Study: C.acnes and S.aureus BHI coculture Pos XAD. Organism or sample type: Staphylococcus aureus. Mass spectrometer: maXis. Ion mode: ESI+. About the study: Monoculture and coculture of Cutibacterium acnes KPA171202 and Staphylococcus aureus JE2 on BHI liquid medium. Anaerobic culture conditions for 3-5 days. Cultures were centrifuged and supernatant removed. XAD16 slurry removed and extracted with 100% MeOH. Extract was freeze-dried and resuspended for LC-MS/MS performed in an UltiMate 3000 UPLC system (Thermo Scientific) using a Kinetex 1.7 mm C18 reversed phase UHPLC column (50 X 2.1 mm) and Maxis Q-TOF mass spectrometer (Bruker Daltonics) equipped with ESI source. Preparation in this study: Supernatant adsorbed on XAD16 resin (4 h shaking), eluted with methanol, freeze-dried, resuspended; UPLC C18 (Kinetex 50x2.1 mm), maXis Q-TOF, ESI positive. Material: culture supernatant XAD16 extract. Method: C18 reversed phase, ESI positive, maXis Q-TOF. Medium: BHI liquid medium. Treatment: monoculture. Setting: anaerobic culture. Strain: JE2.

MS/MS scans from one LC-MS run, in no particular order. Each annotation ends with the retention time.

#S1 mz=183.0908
115.053 : 347 = C9H7+ (C3H4N2 lost), 140.071 : 55, 152.096 : 67, 183.090 : 999 = C12H11N2+ precursor
Identity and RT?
Likely formula C12H10N2 ([M+H]+, ion C12H11N2+). (p = 0.92). It comes off at 11.7 min.
Chance of each structure for C12H10N2 [M+H]+: Harman, Cc1nccc2c1[nH]c1ccccc12: 36%; none of these: 64%

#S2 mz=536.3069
116.072 : 28, 120.081 : 29, 126.055 : 22, 133.086 : 27, 167.116 : 34, 183.112 : 59 = C9H15N2O2+, 183.146 : 27, 195.111 : 50 = C10H15N2O2+, 211.106 : 20, 213.124 : 20, 229.154 : 999 = C11H21N2O3+, 230.156 : 104, 247.106 : 33, 263.138 : 87 = C14H19N2O3+, 326.207 : 578 = C16H28N3O4+, 327.208 : 122, 370.240 : 22
Identity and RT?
Likely formula C26H41N5O7 ([M+H]+, ion C26H42N5O7+). Likely class: Polypeptides. (p = 0.97). It comes off at 5.8 min.
Chance of each structure for C26H41N5O7 [M+H]+: CCC(C)C(NC(=O)C1CCCN1C(=O)C1CCCN1C(=O)C(NC(=O)C1CCC(=O)N1)C(C)C)C(=O)O (in silico): 10%; CC(C)CC(NC(=O)C1CCCN1C(=O)C1CCCN1C(=O)C(NC(=O)C1CCC(=O)N1)C(C)C)C(=O)O (in silico): 6%; none of these: 84%

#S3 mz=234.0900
98.068 : 38, 104.062 : 32, 128.050 : 87 = C9H6N+, 146.029 : 61, 146.059 : 154 = C9H8NO+ (C7H4 lost), 148.069 : 34, 160.097 : 40, 164.096 : 71, 173.130 : 58, 193.133 : 72, 201.129 : 122, 202.131 : 49, 204.082 : 65, 206.095 : 847 = C15H12N+ (CO lost), 207.103 : 159, 208.085 : 63, 234.091 : 999 = C16H12NO+ precursor
Annotation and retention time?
Likely formula C16H11NO ([M+H]+, ion C16H12NO+). (p = 0.95). It comes off at 8.4 min.

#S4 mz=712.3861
120.082 : 105 = C5H11FNO+, 136.075 : 126, 183.149 : 250 = C10H19N2O+, 211.144 : 200 = C11H19N2O2+, 212.104 : 269 = C7H11FN7+, 215.139 : 459 = C8H16FN6+, 226.073 : 219 = C8H9FN5O2+, 229.153 : 872, 230.113 : 999 = C10H12N7+, 231.118 : 108, 244.127 : 277 = C13H18F2O2+•, 245.113 : 151, 271.130 : 407, 272.154 : 123 = C16H19FN3+, 281.150 : 93, 316.185 : 198, 325.142 : 165 = C21H17N4+, 329.180 : 95, 356.215 : 157 = C23H28F2N+, 384.213 : 363, 473.273 : 94, 483.281 : 92
Which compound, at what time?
Formula C39H47F2N9O2 ([M+H]+), rings plus double bonds: 20. No structure assigned. It comes off at 6.0 min.

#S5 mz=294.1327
119.049 : 84 = C8H7O+, 120.050 : 50, 123.041 : 197, 132.072 : 45, 136.076 : 999 = C8H10NO+, 143.071 : 42, 147.044 : 54 = C9H7O2+, 154.086 : 108 = C8H12NO2+, 155.119 : 49, 158.057 : 45, 163.150 : 43, 164.103 : 74, 165.055 : 99, 166.060 : 73, 197.150 : 83, 212.985 : 45, 221.157 : 46, 235.161 : 53, 236.091 : 60 = C12H14NO4+ (C3H6O lost), 247.087 : 73, 249.160 : 129, 250.155 : 47
Annotation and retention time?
Likely formula C15H19NO5 ([M+H]+, ion C15H20NO5+). (p = 0.94). It comes off at 7.4 min.

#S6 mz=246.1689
95.047 : 62, 120.072 : 61, 124.087 : 143, 132.101 : 999 = C6H14NO2+, 135.119 : 61, 151.090 : 55, 154.073 : 179, 159.067 : 59, 160.084 : 54, 171.090 : 96, 172.105 : 56, 189.079 : 56, 190.066 : 54, 192.100 : 83, 198.101 : 58, 199.115 : 60, 200.163 : 937 = C11H22NO2+ (CH2O2 lost), 201.091 : 57, 201.168 : 155, 202.112 : 57, 218.093 : 64, 219.082 : 55
Annotation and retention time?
Ion formula C12H24NO4+; adduct and structure open. Likely class: Carboxylic acids and derivatives. (p = 0.99). It comes off at 7.0 min.

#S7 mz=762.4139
129.102 : 335 = C6H13N2O+, 136.075 : 418 = C8H10NO+, 181.097 : 298 = C9H13N2O2+, 215.138 : 268 = C10H19N2O3+, 239.149 : 798, 240.133 : 999 = C11H18N3O3+, 241.137 : 105, 257.126 : 135, 257.159 : 724 = C11H21N4O3+, 258.162 : 140, 264.131 : 103 = C9H14N9O+, 275.102 : 120, 292.128 : 880, 293.136 : 110 = C16H21O5+, 343.234 : 290, 367.205 : 120, 385.219 : 101, 403.163 : 112, 420.188 : 637, 421.189 : 141, 548.281 : 198, 762.415 : 862 = C35H56N9O10+ precursor
Annotation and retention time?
Likely formula C35H55N9O10 ([M+H]+, ion C35H56N9O10+). Likely class: Polypeptides. (p = 0.90). It comes off at 2.4 min.
Chance of each structure for C35H55N9O10 [M+H]+: CC(C)C(NC(=O)C1CCCN1C(=O)C(CCCCN)NC(=O)C(CCC(N)=O)NC(=O)C(CCC(N)=O)NC(=O)C(N)Cc1ccc(O)cc1)C(=O)O (in silico): 21%; none of these: 79%
